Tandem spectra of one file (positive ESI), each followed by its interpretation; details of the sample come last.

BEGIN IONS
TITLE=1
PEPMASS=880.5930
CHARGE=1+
863.569 173 C45H84O13P+ (NH3 lost)
603.536 999 C39H71O4+
END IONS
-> Likely formula C45H83O13P ([M+NH4]+, ion C45H87NO13P+). Confidence 0.90. It comes off at 5.9 min.

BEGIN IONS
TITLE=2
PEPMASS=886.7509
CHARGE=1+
886.753 999 C55H100NO7+ precursor
869.720 129 C55H97O7+ (NH3 lost)
615.498 11
613.484 53 C39H65O5+
601.520 117 C39H69O4+
599.505 203 C39H67O4+
591.496 36 C37H67O5+
589.484 464 C37H65O5+
587.466 120 C37H63O5+
575.508 30
573.490 23 C37H65O4+
END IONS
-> Best ion formula, uncertain: C55H100NO7+. It comes off at 9.1 min.

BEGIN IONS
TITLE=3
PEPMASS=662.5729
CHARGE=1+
662.578 999 C41H76NO5+ precursor
645.600 17
645.546 353 C41H73O5+ (NH3 lost)
645.518 27
644.599 87
644.565 17
627.539 513
626.586 28
365.317 42
363.290 188 C23H39O3+
339.290 420 C21H39O3+
337.275 129 C21H37O3+
315.275 24
313.287 73
289.260 22
289.245 32
265.244 22
264.265 16
262.249 31
250.265 28
175.153 13
121.098 27
END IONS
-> Head-group and chain ions give diacylglycerol: DG 18:1_20:3, C41H72O5, [M+NH4]+. It comes off at 7.8 min.

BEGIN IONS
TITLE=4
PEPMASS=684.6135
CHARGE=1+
684.618 999 C41H82NO6+ precursor
667.495 8
649.611 10
565.528 7
551.506 186
523.475 129 C33H63O4+ (C8H19NO2 lost)
495.441 66 C31H59O4+ (C10H23NO2 lost)
467.413 284 C29H55O4+
439.379 180 C27H51O4+
411.349 340 C25H47O4+
397.318 9
383.318 62 C23H43O4+
369.354 14 C27H45+
239.243 9
183.177 9
END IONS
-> The ion is C41H82NO6+. Confidence 1.00. It comes off at 9.1 min.

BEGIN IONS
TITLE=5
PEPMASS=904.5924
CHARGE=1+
904.593 258 C47H87NO13P+ precursor
887.563 210 C47H84O13P+ (NH3 lost)
627.537 999
341.307 54 C21H41O3+
END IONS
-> The ion is C47H87NO13P+. Confidence 0.99. It comes off at 6.0 min.

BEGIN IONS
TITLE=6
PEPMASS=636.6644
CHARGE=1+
636.668 999 C42H86NO2+ precursor
634.644 6
619.637 7
618.656 285 C42H84NO+ (H2O lost)
368.389 76 C24H50NO+
286.312 32 C18H40NO+
268.300 202 C18H38N+
END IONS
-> The ion is C42H86NO2+. Confidence 1.00. It comes off at 9.3 min.

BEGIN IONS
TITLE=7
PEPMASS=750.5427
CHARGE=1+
750.544 999 C43H77NO7P+ precursor
732.535 17 C43H75NO6P+ (H2O lost)
609.524 239 C41H69O3+ (C2H8NO4P lost)
510.299 26 C27H45NO6P+
484.283 11
390.277 69
387.290 322 C25H39O3+
364.262 135
361.273 103 C23H37O3+
279.268 12
266.286 9
END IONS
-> Likely formula C43H76NO7P ([M+H]+, ion C43H77NO7P+). Confidence 0.99. It comes off at 6.7 min.

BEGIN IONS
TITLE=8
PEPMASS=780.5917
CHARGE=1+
762.594 96
721.501 62
721.468 321
639.574 491 C43H75O3+ (C2H8NO4P lost)
597.492 267
575.507 78 C37H67O4+
494.360 86 C25H53NO6P+
484.284 84 C25H43NO6P+
420.326 788
389.315 40
361.272 999 C23H37O3+
335.329 52 C23H43O+
322.350 62
184.071 55
END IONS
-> The ion is C45H83NO7P+. Confidence 1.00. It comes off at 7.8 min.

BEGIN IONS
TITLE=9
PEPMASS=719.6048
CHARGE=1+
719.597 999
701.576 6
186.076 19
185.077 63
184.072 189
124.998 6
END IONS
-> sphingomyelin; SM 35:0;O2; C40H83N2O6P; [M+H]+. It comes off at 6.1 min.

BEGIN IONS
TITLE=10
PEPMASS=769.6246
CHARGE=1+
767.135 33
761.592 430
760.587 465
628.541 72 C37H75NO4P+ (C7H11NO2 lost)
185.076 175
184.074 999 C5H15NO4P+
125.000 25
END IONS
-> Formula only (level 4): ion C44H86N2O6P+; adduct uncertain. It comes off at 6.7 min.

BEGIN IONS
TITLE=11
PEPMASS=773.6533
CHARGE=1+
773.654 999 C44H90N2O6P+ precursor
755.654 108
712.611 28
632.637 745
614.626 200 C42H80NO+ (C2H10NO5P lost)
392.389 37 C26H50NO+
264.271 28
184.075 47
END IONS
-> The ion is C44H90N2O6P+. Confidence 1.00. It comes off at 8.3 min.

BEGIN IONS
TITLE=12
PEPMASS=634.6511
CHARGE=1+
634.652 999 C42H84NO2+ precursor
632.638 8
616.641 279 C42H82NO+ (H2O lost)
368.389 81 C24H50NO+
284.295 37 C18H38NO+
266.284 194 C18H36N+
END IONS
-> The ion is C42H84NO2+. Confidence 1.00. It comes off at 9.0 min.

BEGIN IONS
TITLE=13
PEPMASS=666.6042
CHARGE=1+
649.636 31
649.597 83
649.573 31
648.645 134
648.622 40
631.643 36
631.567 999 C41H75O4+ (H2O + NH3 lost)
630.631 42
610.410 80
607.646 27
607.552 41
553.336 66
498.266 37
497.289 56
369.368 40
369.337 170 C23H45O3+
367.329 317
365.313 103
341.304 54 C21H41O3+
339.293 270 C24H37N+•
337.272 98 C21H37O3+
59.063 50
END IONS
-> The ion is C41H80NO5+. Class: Glycerolipids. Confidence 1.00. It comes off at 8.5 min.

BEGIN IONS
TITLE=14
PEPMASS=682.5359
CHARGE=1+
682.546 999 C43H72NO5+ precursor
680.369 16
665.522 185
665.453 12
647.501 130 C43H67O4+ (H2O + NH3 lost)
622.313 16
385.273 88 C25H37O3+
369.350 12
361.276 150
339.289 13
337.275 444 C21H37O3+
311.251 17
311.236 35 C22H31O+
293.222 20
287.240 24
269.231 15
267.233 15
203.178 16
199.149 14
161.129 16
159.118 12
121.103 16
END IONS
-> The ion is C43H72NO5+. Confidence 1.00. It comes off at 7.1 min.

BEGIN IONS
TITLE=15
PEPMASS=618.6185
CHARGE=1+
618.620 999 C41H80NO2+ precursor
600.601 105
588.604 17 C40H78NO+ (CH2O lost)
354.372 11
282.280 56 C18H36NO+
264.269 380 C18H34N+
252.268 37 C17H34N+
250.253 21 C17H32N+
END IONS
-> The ion is C41H80NO2+. Class: Sphingolipids. Confidence 1.00. It comes off at 8.6 min.

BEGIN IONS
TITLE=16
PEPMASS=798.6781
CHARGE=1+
781.588 53
780.671 972 C47H90NO7+ (H2O lost)
780.567 76
759.584 51
758.572 57
739.567 474
739.545 198
739.463 122
738.573 56
636.626 48 C41H82NO3+ (C6H10O5 lost)
618.622 481 C41H80NO2+ (C6H12O6 lost)
615.561 62
600.614 112
593.594 111
408.309 97 C24H42NO4+
391.285 999 C24H39O4+
279.161 99 C16H23O4+
264.268 158 C18H34N+
250.258 69
184.073 291 C9H12O4+•
167.034 67 C8H7O4+
149.023 172 C8H5O3+
END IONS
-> Likely formula C47H91NO8 ([M+H]+, ion C47H92NO8+). Confidence 0.94. It comes off at 8.2 min.

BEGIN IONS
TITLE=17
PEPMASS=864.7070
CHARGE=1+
847.714 458
647.508 43
623.503 121 C41H67O4+
621.491 55 C41H65O4+
599.509 132
597.488 256 C39H65O4+
591.499 892 C37H67O5+
577.519 622 C37H69O4+
571.470 42 C37H63O4+
569.453 109 C37H61O4+
567.444 133 C37H59O4+
565.484 999 C35H65O5+
551.506 224
545.456 137 C35H61O4+
543.443 211 C35H59O4+
519.441 225 C33H59O4+
337.279 49
END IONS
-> The ion is C55H94NO6+. Confidence 0.99. It comes off at 9.5 min.

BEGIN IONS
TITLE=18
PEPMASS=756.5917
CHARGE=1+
756.588 999 C43H83NO7P+ precursor
738.586 15
615.598 21
615.567 72 C41H75O3+ (C2H8NO4P lost)
494.359 9
469.344 6
460.278 26
420.325 143 C22H47NO4P+
339.295 7
337.272 296 C21H37O3+
335.337 9
263.233 7
184.073 13 C5H15NO4P+
END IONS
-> Likely formula C43H82NO7P ([M+H]+, ion C43H83NO7P+). Confidence 0.99. It comes off at 7.9 min.

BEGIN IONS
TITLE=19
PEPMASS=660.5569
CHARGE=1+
660.557 999 C41H74NO5+ precursor
643.531 337 C41H71O5+ (NH3 lost)
625.521 213 C41H69O4+ (H2O + NH3 lost)
361.279 119
339.289 749 C21H39O3+
287.237 112 C20H31O+
269.229 57
203.182 37
END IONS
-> Likely formula C41H70O5 ([M+NH4]+, ion C41H74NO5+). Confidence 1.00. It comes off at 7.6 min.

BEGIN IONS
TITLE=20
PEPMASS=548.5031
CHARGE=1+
548.506 845 C35H66NO3+ precursor
531.478 153 C35H63O3+ (NH3 lost)
475.416 999 C31H55O3+ (C4H11N lost)
419.354 814 C27H47O3+ (C8H19N lost)
219.173 26
205.122 24
167.070 167 C9H11O3+
163.111 46 C11H15O+
149.060 306 C9H9O2+
107.050 131 C7H7O+
END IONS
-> The ion is C35H66NO3+. Confidence 1.00. It comes off at 8.1 min.

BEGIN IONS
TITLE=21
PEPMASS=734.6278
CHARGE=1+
734.625 999 C45H84NO6+ precursor
717.717 10
717.610 11
717.587 9
699.603 7
609.248 9
601.539 11 C36H73O6+ (C9H11N lost)
601.510 27 C38H67NO4+•
575.505 136 C37H67O4+ (C8H17NO2 lost)
573.492 49
547.477 14
547.459 9
519.446 9
489.384 8
463.380 40 C29H51O4+
461.361 78 C29H49O4+
439.380 63 C27H51O4+
437.366 68
435.352 68
411.351 7
261.220 13 C18H29O+
184.074 34 C9H12O4+•
END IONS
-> The ion is C45H84NO6+. Confidence 0.98. It comes off at 9.0 min.

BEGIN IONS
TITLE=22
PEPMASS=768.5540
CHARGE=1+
768.557 754 C43H79NO8P+ precursor
627.535 999 C41H71O4+ (C2H8NO4P lost)
341.305 104 C21H41O3+
184.073 21
END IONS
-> The ion is C43H79NO8P+. Confidence 0.99. It comes off at 7.0 min.

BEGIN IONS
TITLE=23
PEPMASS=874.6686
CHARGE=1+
874.672 999 C52H93NO7P+ precursor
844.655 6
816.660 183 C50H91NO5P+ (C2H2O2 lost)
815.698 8
815.584 14
815.554 6
588.442 6
184.073 107 C5H15NO4P+
END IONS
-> Level 3: PC O-44:7 | C52H92NO7P | [M+H]+. It comes off at 7.9 min.

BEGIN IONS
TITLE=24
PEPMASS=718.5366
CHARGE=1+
577.519 999 C37H69O4+ (C2H8NO4P lost)
478.330 25
184.073 788 C5H15NO4P+
END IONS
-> The ion is C39H77NO8P+. Class: Glycerophospholipids. Confidence 0.99. It comes off at 6.9 min.

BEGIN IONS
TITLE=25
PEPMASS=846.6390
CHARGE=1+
846.639 999 C50H89NO7P+ precursor
843.936 8
788.683 7
788.606 106 C48H85O6P+•
787.603 11 C48H84O6P+ (C2H5NO lost)
787.555 11
787.519 12
786.596 10
763.622 12
763.593 8
759.649 20
759.579 7
663.545 12 C41H76O4P+ (C9H13NO3 lost)
663.513 6 C40H72O5P+ (C10H17NO2 lost)
184.073 127 C5H15NO4P+
END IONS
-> ether phosphatidylcholine; PC O-42:7; C50H88NO7P; [M+H]+. Sum composition; the individual chains are not resolved. It comes off at 7.2 min.

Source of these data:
Species: Homo sapiens
Study design: Plasma from bariatric weight loss clinic patients with different glycemic status (normoglycemic, pre-diabetic, diabetic) and with or without neuropathy was profiled by untargeted metabolomics. The design allows comparing glycemic groups and neuropathy status.
Clinical group: diabetic
Neuropathy: absent
Material: plasma
Method: reversed-phase LC-MS positive mode QTOF
Project: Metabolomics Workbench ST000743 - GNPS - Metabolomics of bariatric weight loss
Keywords: Metabolomics Workbench, ST000743, MS analysis
Accession: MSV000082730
